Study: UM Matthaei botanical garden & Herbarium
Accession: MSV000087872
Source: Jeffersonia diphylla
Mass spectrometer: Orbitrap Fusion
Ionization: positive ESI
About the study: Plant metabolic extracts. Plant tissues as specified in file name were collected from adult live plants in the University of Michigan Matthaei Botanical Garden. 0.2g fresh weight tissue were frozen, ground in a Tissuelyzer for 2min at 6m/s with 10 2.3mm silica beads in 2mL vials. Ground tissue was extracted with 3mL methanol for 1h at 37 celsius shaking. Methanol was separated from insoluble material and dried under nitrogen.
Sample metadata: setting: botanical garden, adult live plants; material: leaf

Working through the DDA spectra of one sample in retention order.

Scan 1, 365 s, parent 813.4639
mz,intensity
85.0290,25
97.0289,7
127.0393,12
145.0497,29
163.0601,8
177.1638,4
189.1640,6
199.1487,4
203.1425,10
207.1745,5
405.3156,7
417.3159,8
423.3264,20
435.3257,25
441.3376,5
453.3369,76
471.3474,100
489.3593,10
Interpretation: Ion C42H69O15+, likely [M+H]+ of C42H68O15; structure open. Likely class: Prenol lipids.
Fragment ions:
- m/z 489.3593 C30H49O5+
- m/z 471.3474 C30H47O4+
- m/z 453.3369 C30H45O3+
- m/z 441.3376 C29H45O3+
- m/z 435.3257 C30H43O2+
- m/z 423.3264 C29H43O2+
- m/z 417.3159 C30H41O+
- m/z 405.3156 C29H41O+
- m/z 207.1745 C14H23O+
- m/z 203.1425 C14H19O+
- m/z 199.1487 C15H19+
- m/z 177.1638 C13H21+
- m/z 163.0601 C6H11O5+
- m/z 145.0497 C6H9O4+
- m/z 127.0393 C6H7O3+
- m/z 97.0289 C5H5O2+
- m/z 85.0290 C4H5O2+

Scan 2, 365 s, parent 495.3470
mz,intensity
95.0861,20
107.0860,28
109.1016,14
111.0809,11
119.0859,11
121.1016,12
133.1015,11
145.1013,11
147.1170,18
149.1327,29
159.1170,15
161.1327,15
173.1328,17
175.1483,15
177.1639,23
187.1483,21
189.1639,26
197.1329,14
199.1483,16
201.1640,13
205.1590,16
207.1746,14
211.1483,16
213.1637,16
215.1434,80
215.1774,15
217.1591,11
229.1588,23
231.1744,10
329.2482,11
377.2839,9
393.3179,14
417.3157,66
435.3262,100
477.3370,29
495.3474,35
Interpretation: The ion is C32H47O4+. Likely class: Prenol lipids.
Fragment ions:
- m/z 495.3474 C32H47O4+ precursor
- m/z 477.3370 C32H45O3+
- m/z 435.3262 C30H43O2+
- m/z 417.3157 C30H41O+
- m/z 377.2839 C27H37O+
- m/z 329.2482 C22H33O2+
- m/z 231.1744 C16H23O+
- m/z 229.1588 C16H21O+
- m/z 217.1591 C15H21O+
- m/z 215.1434 C15H19O+
- m/z 213.1637 C16H21+
- m/z 211.1483 C16H19+
- m/z 207.1746 C14H23O+
- m/z 199.1483 C15H19+
- m/z 197.1329 C15H17+
- m/z 177.1639 C13H21+
- m/z 175.1483 C13H19+
- m/z 145.1013 C11H13+
- m/z 119.0859 C9H11+
- m/z 111.0809 C7H11O+
- m/z 109.1016 C8H13+
- m/z 107.0860 C8H11+
- m/z 95.0861 C7H11+

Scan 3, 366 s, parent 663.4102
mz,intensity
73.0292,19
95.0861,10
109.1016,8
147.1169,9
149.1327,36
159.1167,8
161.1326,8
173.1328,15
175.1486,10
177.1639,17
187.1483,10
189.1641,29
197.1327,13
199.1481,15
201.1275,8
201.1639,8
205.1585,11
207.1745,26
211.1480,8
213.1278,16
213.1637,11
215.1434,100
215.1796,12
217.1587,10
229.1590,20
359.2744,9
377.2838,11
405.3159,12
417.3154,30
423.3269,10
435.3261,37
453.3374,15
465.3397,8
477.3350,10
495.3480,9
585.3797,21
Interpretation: Ion C37H59O10+, likely [M+H]+ of C37H58O10; structure open.
Fragment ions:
- m/z 585.3797 C35H53O7+
- m/z 495.3480 C32H47O4+
- m/z 453.3374 C30H45O3+
- m/z 435.3261 C30H43O2+
- m/z 423.3269 C29H43O2+
- m/z 405.3159 C29H41O+
- m/z 377.2838 C27H37O+
- m/z 359.2744 C27H35+
- m/z 229.1590 C16H21O+
- m/z 217.1587 C15H21O+
- m/z 215.1796 C16H23+
- m/z 215.1434 C15H19O+
- m/z 213.1637 C16H21+
- m/z 213.1278 C15H17O+
- m/z 211.1480 C16H19+
- m/z 207.1745 C14H23O+
- m/z 201.1275 C14H17O+
- m/z 199.1481 C15H19+
- m/z 197.1327 C15H17+
- m/z 177.1639 C13H21+
- m/z 175.1486 C13H19+
- m/z 109.1016 C8H13+
- m/z 95.0861 C7H11+
- m/z 73.0292 C3H5O2+

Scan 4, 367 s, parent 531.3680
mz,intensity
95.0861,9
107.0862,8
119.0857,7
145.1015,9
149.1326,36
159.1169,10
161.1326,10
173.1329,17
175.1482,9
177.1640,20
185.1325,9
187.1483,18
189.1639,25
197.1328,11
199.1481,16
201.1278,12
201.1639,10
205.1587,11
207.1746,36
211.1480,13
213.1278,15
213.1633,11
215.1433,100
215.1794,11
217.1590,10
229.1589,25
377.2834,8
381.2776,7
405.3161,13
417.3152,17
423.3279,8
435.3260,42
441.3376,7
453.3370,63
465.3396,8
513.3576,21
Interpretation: The ion is C32H51O6+.
Fragment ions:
- m/z 513.3576 C32H49O5+
- m/z 453.3370 C30H45O3+
- m/z 441.3376 C29H45O3+
- m/z 435.3260 C30H43O2+
- m/z 423.3279 C29H43O2+
- m/z 417.3152 C30H41O+
- m/z 405.3161 C29H41O+
- m/z 381.2776 C26H37O2+
- m/z 229.1589 C16H21O+
- m/z 217.1590 C15H21O+
- m/z 215.1794 C16H23+
- m/z 215.1433 C15H19O+
- m/z 213.1633 C16H21+
- m/z 213.1278 C15H17O+
- m/z 211.1480 C16H19+
- m/z 207.1746 C14H23O+
- m/z 201.1278 C14H17O+
- m/z 199.1481 C15H19+
- m/z 197.1328 C15H17+
- m/z 185.1325 C14H17+
- m/z 177.1640 C13H21+
- m/z 175.1482 C13H19+
- m/z 145.1015 C11H13+
- m/z 119.0857 C9H11+
- m/z 107.0862 C8H11+
- m/z 95.0861 C7H11+

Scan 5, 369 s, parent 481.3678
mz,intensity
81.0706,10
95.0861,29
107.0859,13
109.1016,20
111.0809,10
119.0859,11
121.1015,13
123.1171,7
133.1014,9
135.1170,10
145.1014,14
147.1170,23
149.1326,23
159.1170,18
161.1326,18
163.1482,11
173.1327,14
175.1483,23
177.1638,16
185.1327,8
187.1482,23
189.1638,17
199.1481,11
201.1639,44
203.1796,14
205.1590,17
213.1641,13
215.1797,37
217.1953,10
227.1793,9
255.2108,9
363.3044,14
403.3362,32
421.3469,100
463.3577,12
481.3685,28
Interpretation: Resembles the [M+H-H2O]+ spectrum of methyl betulonate (C=C(C)C1CCC2(C(=O)OC)CCC3(C)C(CCC4C5(C)CCC(=O)C(C)(C)C5CCC43C)C12, m/z 451.3571); the precursor differs by +CH2O. That gives C32H49O3+. The link is tentative.
Fragment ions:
- m/z 481.3685 C32H49O3+ precursor
- m/z 421.3469 C30H45O+
- m/z 255.2108 C19H27+
- m/z 217.1953 C16H25+
- m/z 215.1797 C16H23+
- m/z 213.1641 C16H21+
- m/z 203.1796 C15H23+
- m/z 199.1481 C15H19+
- m/z 185.1327 C14H17+
- m/z 177.1638 C13H21+
- m/z 175.1483 C13H19+
- m/z 163.1482 C12H19+
- m/z 145.1014 C11H13+
- m/z 135.1170 C10H15+
- m/z 123.1171 C9H15+
- m/z 119.0859 C9H11+
- m/z 111.0809 C7H11O+
- m/z 109.1016 C8H13+
- m/z 107.0859 C8H11+
- m/z 95.0861 C7H11+
- m/z 81.0706 C6H9+

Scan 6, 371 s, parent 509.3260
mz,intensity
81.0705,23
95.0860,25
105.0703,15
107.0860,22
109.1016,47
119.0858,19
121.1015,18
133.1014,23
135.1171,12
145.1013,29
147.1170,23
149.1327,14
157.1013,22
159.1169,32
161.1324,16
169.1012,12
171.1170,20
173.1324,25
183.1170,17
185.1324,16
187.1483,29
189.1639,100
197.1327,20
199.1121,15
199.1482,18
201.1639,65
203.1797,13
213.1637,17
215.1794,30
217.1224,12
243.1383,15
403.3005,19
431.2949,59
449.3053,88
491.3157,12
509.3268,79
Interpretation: Best ion formula, uncertain: C32H45O5+.
Fragment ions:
- m/z 509.3268 C32H45O5+ precursor
- m/z 491.3157 C32H43O4+
- m/z 449.3053 C30H41O3+
- m/z 431.2949 C30H39O2+
- m/z 403.3005 C29H39O+
- m/z 243.1383 C16H19O2+
- m/z 217.1224 C14H17O2+
- m/z 215.1794 C16H23+
- m/z 213.1637 C16H21+
- m/z 203.1797 C15H23+
- m/z 199.1482 C15H19+
- m/z 199.1121 C14H15O+
- m/z 197.1327 C15H17+
- m/z 185.1324 C14H17+
- m/z 183.1170 C14H15+
- m/z 171.1170 C13H15+
- m/z 169.1012 C13H13+
- m/z 157.1013 C12H13+
- m/z 145.1013 C11H13+
- m/z 135.1171 C10H15+
- m/z 119.0858 C9H11+
- m/z 109.1016 C8H13+
- m/z 107.0860 C8H11+
- m/z 105.0703 C8H9+
- m/z 95.0860 C7H11+
- m/z 81.0705 C6H9+

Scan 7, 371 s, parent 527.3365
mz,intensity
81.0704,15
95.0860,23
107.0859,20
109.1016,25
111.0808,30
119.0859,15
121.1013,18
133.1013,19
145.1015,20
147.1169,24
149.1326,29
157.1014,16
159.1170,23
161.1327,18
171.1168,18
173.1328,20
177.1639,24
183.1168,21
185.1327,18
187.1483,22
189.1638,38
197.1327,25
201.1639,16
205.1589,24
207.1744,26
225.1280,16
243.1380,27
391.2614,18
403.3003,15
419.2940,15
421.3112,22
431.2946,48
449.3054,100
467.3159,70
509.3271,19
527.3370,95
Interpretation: The ion is C32H47O6+.
Fragment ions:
- m/z 527.3370 C32H47O6+ precursor
- m/z 509.3271 C32H45O5+
- m/z 467.3159 C30H43O4+
- m/z 449.3054 C30H41O3+
- m/z 431.2946 C30H39O2+
- m/z 421.3112 C29H41O2+
- m/z 419.2940 C29H39O2+
- m/z 403.3003 C29H39O+
- m/z 243.1380 C16H19O2+
- m/z 225.1280 C16H17O+
- m/z 207.1744 C14H23O+
- m/z 197.1327 C15H17+
- m/z 185.1327 C14H17+
- m/z 183.1168 C14H15+
- m/z 177.1639 C13H21+
- m/z 171.1168 C13H15+
- m/z 157.1014 C12H13+
- m/z 145.1015 C11H13+
- m/z 119.0859 C9H11+
- m/z 111.0808 C7H11O+
- m/z 109.1016 C8H13+
- m/z 107.0859 C8H11+
- m/z 95.0860 C7H11+
- m/z 81.0704 C6H9+

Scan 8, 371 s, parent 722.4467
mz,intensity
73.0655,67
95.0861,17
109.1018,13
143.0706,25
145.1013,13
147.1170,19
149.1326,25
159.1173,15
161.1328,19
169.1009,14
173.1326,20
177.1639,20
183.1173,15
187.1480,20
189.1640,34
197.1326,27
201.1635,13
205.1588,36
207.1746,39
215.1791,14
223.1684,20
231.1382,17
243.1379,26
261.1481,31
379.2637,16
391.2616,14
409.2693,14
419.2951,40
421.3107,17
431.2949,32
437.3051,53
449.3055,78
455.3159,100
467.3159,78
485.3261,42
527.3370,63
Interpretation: Ion C39H64NO11+, likely [M+NH4]+ of C39H60O11; structure open.
Fragment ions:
- m/z 527.3370 C32H47O6+
- m/z 485.3261 C30H45O5+
- m/z 467.3159 C30H43O4+
- m/z 455.3159 C29H43O4+
- m/z 437.3051 C29H41O3+
- m/z 421.3107 C29H41O2+
- m/z 391.2616 C27H35O2+
- m/z 379.2637 C26H35O2+
- m/z 261.1481 C16H21O3+
- m/z 243.1379 C16H19O2+
- m/z 231.1382 C15H19O2+
- m/z 223.1684 C14H23O2+
- m/z 215.1791 C16H23+
- m/z 207.1746 C14H23O+
- m/z 197.1326 C15H17+
- m/z 183.1173 C14H15+
- m/z 177.1639 C13H21+
- m/z 169.1009 C13H13+
- m/z 145.1013 C11H13+
- m/z 143.0706 C7H11O3+
- m/z 109.1018 C8H13+
- m/z 95.0861 C7H11+
- m/z 73.0655 C4H9O+

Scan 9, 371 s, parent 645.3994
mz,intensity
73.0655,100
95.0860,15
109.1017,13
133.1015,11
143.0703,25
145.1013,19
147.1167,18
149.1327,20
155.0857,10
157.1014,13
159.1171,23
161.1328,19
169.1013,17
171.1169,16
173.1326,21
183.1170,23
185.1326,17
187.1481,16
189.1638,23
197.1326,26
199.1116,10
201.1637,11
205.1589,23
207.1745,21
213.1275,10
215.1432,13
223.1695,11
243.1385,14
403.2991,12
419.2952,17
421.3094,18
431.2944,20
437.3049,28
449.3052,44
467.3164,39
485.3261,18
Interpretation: The ion is C37H57O9+.
Fragment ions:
- m/z 485.3261 C30H45O5+
- m/z 467.3164 C30H43O4+
- m/z 449.3052 C30H41O3+
- m/z 437.3049 C29H41O3+
- m/z 421.3094 C29H41O2+
- m/z 419.2952 C29H39O2+
- m/z 403.2991 C29H39O+
- m/z 243.1385 C16H19O2+
- m/z 223.1695 C14H23O2+
- m/z 215.1432 C15H19O+
- m/z 213.1275 C15H17O+
- m/z 207.1745 C14H23O+
- m/z 199.1116 C14H15O+
- m/z 197.1326 C15H17+
- m/z 185.1326 C14H17+
- m/z 183.1170 C14H15+
- m/z 171.1169 C13H15+
- m/z 169.1013 C13H13+
- m/z 157.1014 C12H13+
- m/z 155.0857 C12H11+
- m/z 145.1013 C11H13+
- m/z 143.0703 C7H11O3+
- m/z 109.1017 C8H13+
- m/z 95.0860 C7H11+
- m/z 73.0655 C4H9O+

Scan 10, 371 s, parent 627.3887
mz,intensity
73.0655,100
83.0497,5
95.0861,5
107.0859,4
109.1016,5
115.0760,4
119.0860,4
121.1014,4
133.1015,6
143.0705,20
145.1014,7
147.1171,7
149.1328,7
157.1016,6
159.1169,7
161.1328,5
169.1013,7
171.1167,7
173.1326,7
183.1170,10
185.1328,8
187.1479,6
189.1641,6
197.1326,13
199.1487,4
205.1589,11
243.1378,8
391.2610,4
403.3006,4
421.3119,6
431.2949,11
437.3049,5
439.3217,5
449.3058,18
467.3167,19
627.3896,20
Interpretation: The ion is C37H55O8+.
Fragment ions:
- m/z 627.3896 C37H55O8+ precursor
- m/z 467.3167 C30H43O4+
- m/z 449.3058 C30H41O3+
- m/z 439.3217 C29H43O3+
- m/z 437.3049 C29H41O3+
- m/z 431.2949 C30H39O2+
- m/z 421.3119 C29H41O2+
- m/z 403.3006 C29H39O+
- m/z 243.1378 C16H19O2+
- m/z 199.1487 C15H19+
- m/z 197.1326 C15H17+
- m/z 185.1328 C14H17+
- m/z 183.1170 C14H15+
- m/z 171.1167 C13H15+
- m/z 169.1013 C13H13+
- m/z 157.1016 C12H13+
- m/z 145.1014 C11H13+
- m/z 143.0705 C7H11O3+
- m/z 119.0860 C9H11+
- m/z 115.0760 C6H11O2+
- m/z 109.1016 C8H13+
- m/z 107.0859 C8H11+
- m/z 95.0861 C7H11+
- m/z 83.0497 C5H7O+
- m/z 73.0655 C4H9O+

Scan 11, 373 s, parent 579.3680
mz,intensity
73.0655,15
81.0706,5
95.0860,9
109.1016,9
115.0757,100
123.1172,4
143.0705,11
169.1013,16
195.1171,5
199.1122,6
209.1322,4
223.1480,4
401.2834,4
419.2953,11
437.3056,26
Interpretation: The ion is C36H51O6+.
Fragment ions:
- m/z 437.3056 C29H41O3+
- m/z 419.2953 C29H39O2+
- m/z 401.2834 C29H37O+
- m/z 223.1480 C17H19+
- m/z 209.1322 C16H17+
- m/z 199.1122 C14H15O+
- m/z 195.1171 C15H15+
- m/z 169.1013 C13H13+
- m/z 143.0705 C7H11O3+
- m/z 123.1172 C9H15+
- m/z 115.0757 C6H11O2+
- m/z 109.1016 C8H13+
- m/z 95.0860 C7H11+
- m/z 81.0706 C6H9+
- m/z 73.0655 C4H9O+

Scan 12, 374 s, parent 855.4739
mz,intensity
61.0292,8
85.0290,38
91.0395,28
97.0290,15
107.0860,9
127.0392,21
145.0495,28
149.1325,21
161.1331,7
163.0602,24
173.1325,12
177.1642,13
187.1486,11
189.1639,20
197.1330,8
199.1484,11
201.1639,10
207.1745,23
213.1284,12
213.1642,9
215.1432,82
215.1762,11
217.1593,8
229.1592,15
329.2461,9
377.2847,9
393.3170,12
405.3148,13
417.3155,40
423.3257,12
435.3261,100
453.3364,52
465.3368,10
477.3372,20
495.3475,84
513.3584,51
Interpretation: The ion is C44H71O16+. Likely class: Prenol lipids.
Fragment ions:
- m/z 513.3584 C32H49O5+
- m/z 495.3475 C32H47O4+
- m/z 477.3372 C32H45O3+
- m/z 465.3368 C31H45O3+
- m/z 453.3364 C30H45O3+
- m/z 435.3261 C30H43O2+
- m/z 423.3257 C29H43O2+
- m/z 417.3155 C30H41O+
- m/z 405.3148 C29H41O+
- m/z 393.3170 C28H41O+
- m/z 377.2847 C27H37O+
- m/z 229.1592 C16H21O+
- m/z 217.1593 C15H21O+
- m/z 215.1432 C15H19O+
- m/z 213.1642 C16H21+
- m/z 213.1284 C15H17O+
- m/z 207.1745 C14H23O+
- m/z 199.1484 C15H19+
- m/z 197.1330 C15H17+
- m/z 177.1642 C13H21+
- m/z 163.0602 C6H11O5+
- m/z 145.0495 C6H9O4+
- m/z 127.0392 C6H7O3+
- m/z 107.0860 C8H11+
- m/z 97.0290 C5H5O2+
- m/z 91.0395 C3H7O3+
- m/z 85.0290 C4H5O2+
- m/z 61.0292 C2H5O2+

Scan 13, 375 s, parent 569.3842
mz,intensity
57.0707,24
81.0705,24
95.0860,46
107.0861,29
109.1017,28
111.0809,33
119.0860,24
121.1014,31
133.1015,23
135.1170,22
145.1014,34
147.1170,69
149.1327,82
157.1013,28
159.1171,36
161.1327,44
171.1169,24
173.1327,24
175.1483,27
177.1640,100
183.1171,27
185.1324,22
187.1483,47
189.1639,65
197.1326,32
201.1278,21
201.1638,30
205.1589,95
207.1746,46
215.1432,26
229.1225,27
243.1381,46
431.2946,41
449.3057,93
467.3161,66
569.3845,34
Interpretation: The ion is C35H53O6+.
Fragment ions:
- m/z 569.3845 C35H53O6+ precursor
- m/z 467.3161 C30H43O4+
- m/z 449.3057 C30H41O3+
- m/z 243.1381 C16H19O2+
- m/z 229.1225 C15H17O2+
- m/z 215.1432 C15H19O+
- m/z 207.1746 C14H23O+
- m/z 201.1278 C14H17O+
- m/z 197.1326 C15H17+
- m/z 185.1324 C14H17+
- m/z 183.1171 C14H15+
- m/z 177.1640 C13H21+
- m/z 175.1483 C13H19+
- m/z 171.1169 C13H15+
- m/z 157.1013 C12H13+
- m/z 145.1014 C11H13+
- m/z 135.1170 C10H15+
- m/z 119.0860 C9H11+
- m/z 111.0809 C7H11O+
- m/z 109.1017 C8H13+
- m/z 107.0861 C8H11+
- m/z 95.0860 C7H11+
- m/z 81.0705 C6H9+
- m/z 57.0707 C4H9+

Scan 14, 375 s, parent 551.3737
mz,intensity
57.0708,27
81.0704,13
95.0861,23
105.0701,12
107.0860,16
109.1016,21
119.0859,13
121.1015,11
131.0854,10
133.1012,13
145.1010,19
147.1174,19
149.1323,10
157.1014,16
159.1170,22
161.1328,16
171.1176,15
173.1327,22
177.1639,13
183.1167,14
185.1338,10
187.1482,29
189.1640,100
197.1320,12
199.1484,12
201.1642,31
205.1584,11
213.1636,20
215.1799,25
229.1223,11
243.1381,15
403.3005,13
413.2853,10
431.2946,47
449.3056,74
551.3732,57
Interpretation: The ion is C35H51O5+.
Fragment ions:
- m/z 551.3732 C35H51O5+ precursor
- m/z 449.3056 C30H41O3+
- m/z 431.2946 C30H39O2+
- m/z 403.3005 C29H39O+
- m/z 243.1381 C16H19O2+
- m/z 229.1223 C15H17O2+
- m/z 215.1799 C16H23+
- m/z 213.1636 C16H21+
- m/z 199.1484 C15H19+
- m/z 197.1320 C15H17+
- m/z 183.1167 C14H15+
- m/z 177.1639 C13H21+
- m/z 171.1176 C13H15+
- m/z 157.1014 C12H13+
- m/z 145.1010 C11H13+
- m/z 131.0854 C10H11+
- m/z 119.0859 C9H11+
- m/z 109.1016 C8H13+
- m/z 107.0860 C8H11+
- m/z 105.0701 C8H9+
- m/z 95.0861 C7H11+
- m/z 81.0704 C6H9+
- m/z 57.0708 C4H9+

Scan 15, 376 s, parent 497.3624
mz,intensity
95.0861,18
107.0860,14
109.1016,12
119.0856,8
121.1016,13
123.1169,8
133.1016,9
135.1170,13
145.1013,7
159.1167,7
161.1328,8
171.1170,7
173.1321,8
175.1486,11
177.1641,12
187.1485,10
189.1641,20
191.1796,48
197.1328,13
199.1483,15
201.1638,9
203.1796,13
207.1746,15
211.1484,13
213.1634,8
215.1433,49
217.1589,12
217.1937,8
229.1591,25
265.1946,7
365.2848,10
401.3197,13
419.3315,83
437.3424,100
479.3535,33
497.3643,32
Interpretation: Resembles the [M+H]+ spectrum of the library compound (C=C(C)C1CCC2(COC(C)=O)CCC3(C)C(CCC4C5(C)CCC(=O)C(C)(C)C5CCC43C)C12, m/z 483.3833); the precursor differs by +O -H2. That gives C32H48O4 ([M+H]+). The formula is firmer than the structure.
Fragment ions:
- m/z 497.3643 C32H49O4+ precursor
- m/z 479.3535 C32H47O3+
- m/z 437.3424 C30H45O2+
- m/z 419.3315 C30H43O+
- m/z 229.1591 C16H21O+
- m/z 217.1589 C15H21O+
- m/z 215.1433 C15H19O+
- m/z 213.1634 C16H21+
- m/z 203.1796 C15H23+
- m/z 199.1483 C15H19+
- m/z 191.1796 C14H23+
- m/z 177.1641 C13H21+
- m/z 175.1486 C13H19+
- m/z 171.1170 C13H15+
- m/z 145.1013 C11H13+
- m/z 135.1170 C10H15+
- m/z 123.1169 C9H15+
- m/z 119.0856 C9H11+
- m/z 109.1016 C8H13+
- m/z 107.0860 C8H11+
- m/z 95.0861 C7H11+

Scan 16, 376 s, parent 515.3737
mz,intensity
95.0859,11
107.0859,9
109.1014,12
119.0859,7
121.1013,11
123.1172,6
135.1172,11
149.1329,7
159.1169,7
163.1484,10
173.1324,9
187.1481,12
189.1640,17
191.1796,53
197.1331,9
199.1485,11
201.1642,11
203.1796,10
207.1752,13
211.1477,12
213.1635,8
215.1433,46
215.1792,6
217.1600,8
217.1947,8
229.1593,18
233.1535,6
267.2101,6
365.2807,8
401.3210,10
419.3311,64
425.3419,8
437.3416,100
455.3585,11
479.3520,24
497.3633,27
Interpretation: The ion is C32H51O5+. Likely class: Prenol lipids.
Fragment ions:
- m/z 497.3633 C32H49O4+
- m/z 479.3520 C32H47O3+
- m/z 437.3416 C30H45O2+
- m/z 425.3419 C29H45O2+
- m/z 419.3311 C30H43O+
- m/z 401.3210 C30H41+
- m/z 267.2101 C20H27+
- m/z 233.1535 C15H21O2+
- m/z 229.1593 C16H21O+
- m/z 217.1947 C16H25+
- m/z 217.1600 C15H21O+
- m/z 215.1792 C16H23+
- m/z 215.1433 C15H19O+
- m/z 213.1635 C16H21+
- m/z 211.1477 C16H19+
- m/z 207.1752 C14H23O+
- m/z 203.1796 C15H23+
- m/z 199.1485 C15H19+
- m/z 197.1331 C15H17+
- m/z 191.1796 C14H23+
- m/z 163.1484 C12H19+
- m/z 135.1172 C10H15+
- m/z 123.1172 C9H15+
- m/z 119.0859 C9H11+
- m/z 109.1014 C8H13+
- m/z 107.0859 C8H11+
- m/z 95.0859 C7H11+

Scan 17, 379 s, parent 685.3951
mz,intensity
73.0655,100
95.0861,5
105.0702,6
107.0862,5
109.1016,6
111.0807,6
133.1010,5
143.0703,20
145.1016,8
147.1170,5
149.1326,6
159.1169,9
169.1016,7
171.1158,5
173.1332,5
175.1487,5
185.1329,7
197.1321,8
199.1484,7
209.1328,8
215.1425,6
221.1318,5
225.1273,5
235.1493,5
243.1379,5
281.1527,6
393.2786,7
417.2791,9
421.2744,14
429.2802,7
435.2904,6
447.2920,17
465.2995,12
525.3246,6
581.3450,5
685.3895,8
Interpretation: The ion is C39H57O10+.
Fragment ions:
- m/z 685.3895 C39H57O10+ precursor
- m/z 581.3450 C35H49O7+
- m/z 465.2995 C30H41O4+
- m/z 447.2920 C30H39O3+
- m/z 435.2904 C29H39O3+
- m/z 429.2802 C30H37O2+
- m/z 421.2744 C28H37O3+
- m/z 417.2791 C29H37O2+
- m/z 393.2786 C27H37O2+
- m/z 281.1527 C19H21O2+
- m/z 243.1379 C16H19O2+
- m/z 235.1493 C18H19+
- m/z 225.1273 C16H17O+
- m/z 221.1318 C17H17+
- m/z 215.1425 C15H19O+
- m/z 209.1328 C16H17+
- m/z 199.1484 C15H19+
- m/z 197.1321 C15H17+
- m/z 185.1329 C14H17+
- m/z 175.1487 C13H19+
- m/z 169.1016 C13H13+
- m/z 145.1016 C11H13+
- m/z 143.0703 C7H11O3+
- m/z 111.0807 C7H11O+
- m/z 109.1016 C8H13+
- m/z 107.0862 C8H11+
- m/z 105.0702 C8H9+
- m/z 95.0861 C7H11+
- m/z 73.0655 C4H9O+

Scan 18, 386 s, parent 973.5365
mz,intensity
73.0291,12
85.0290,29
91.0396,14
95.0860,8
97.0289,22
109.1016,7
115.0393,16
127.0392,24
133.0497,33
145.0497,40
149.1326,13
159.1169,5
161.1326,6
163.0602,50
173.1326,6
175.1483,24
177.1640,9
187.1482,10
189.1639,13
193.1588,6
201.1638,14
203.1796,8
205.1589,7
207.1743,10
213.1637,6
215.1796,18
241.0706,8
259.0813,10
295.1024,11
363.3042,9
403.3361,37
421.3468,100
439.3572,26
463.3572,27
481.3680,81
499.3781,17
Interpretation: The ion is C49H81O19+.
Fragment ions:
- m/z 499.3781 C32H51O4+
- m/z 481.3680 C32H49O3+
- m/z 463.3572 C32H47O2+
- m/z 439.3572 C30H47O2+
- m/z 421.3468 C30H45O+
- m/z 403.3361 C30H43+
- m/z 363.3042 C27H39+
- m/z 295.1024 C11H19O9+
- m/z 259.0813 C11H15O7+
- m/z 241.0706 C11H13O6+
- m/z 215.1796 C16H23+
- m/z 213.1637 C16H21+
- m/z 207.1743 C14H23O+
- m/z 203.1796 C15H23+
- m/z 193.1588 C13H21O+
- m/z 177.1640 C13H21+
- m/z 175.1483 C13H19+
- m/z 163.0602 C6H11O5+
- m/z 145.0497 C6H9O4+
- m/z 133.0497 C5H9O4+
- m/z 127.0392 C6H7O3+
- m/z 115.0393 C5H7O3+
- m/z 109.1016 C8H13+
- m/z 97.0289 C5H5O2+
- m/z 95.0860 C7H11+
- m/z 91.0396 C3H7O3+
- m/z 85.0290 C4H5O2+
- m/z 73.0291 C3H5O2+
